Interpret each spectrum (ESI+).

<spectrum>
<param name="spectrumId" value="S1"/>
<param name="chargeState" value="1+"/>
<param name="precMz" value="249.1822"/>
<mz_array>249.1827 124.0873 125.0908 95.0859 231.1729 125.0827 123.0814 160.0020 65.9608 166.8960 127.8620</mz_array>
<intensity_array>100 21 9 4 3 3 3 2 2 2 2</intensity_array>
<annotation>"precursor" "" "" "C7H11+" "C14H24NaO+ loss of H2O" "" "C8H11O+" "" "" "" ""</annotation>
</spectrum>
Ion C14H26NaO2+, likely [M+Na]+ of C14H26O2; structure open. Another ion of the same compound would help confirm this. Eluted at 2.4 min.

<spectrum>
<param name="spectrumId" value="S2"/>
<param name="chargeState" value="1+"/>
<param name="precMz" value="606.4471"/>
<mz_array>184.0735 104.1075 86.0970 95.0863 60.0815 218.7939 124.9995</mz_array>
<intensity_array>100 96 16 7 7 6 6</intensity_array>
<annotation>"C5H15NO4P+" "C5H14NO+" "C5H12N+" "C7H11+" "C3H10N+" "" "C2H6O4P+"</annotation>
</spectrum>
Level 3: LPC 24:1 | C32H64NO7P | [M+H]+. The chain is known only by its carbons and double bonds. Eluted at 2.6 min.

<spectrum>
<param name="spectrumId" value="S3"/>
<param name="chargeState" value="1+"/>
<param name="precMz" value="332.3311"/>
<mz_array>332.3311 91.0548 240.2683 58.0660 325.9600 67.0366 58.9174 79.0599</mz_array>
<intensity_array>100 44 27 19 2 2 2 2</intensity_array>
<annotation>"precursor" "C7H7+" "C16H34N+ loss of C7H8" "C3H8N+" "" "" "" ""</annotation>
</spectrum>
Composition C23H42N+; not identified further. Likely class: Benzene and substituted derivatives. Eluted at 2.6 min.

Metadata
Mass spectrometer: Q Exactive
Method: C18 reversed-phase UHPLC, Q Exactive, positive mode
Run type: blank
Data set: Lab Serum Samples - No Phree Kit 020520
Accession: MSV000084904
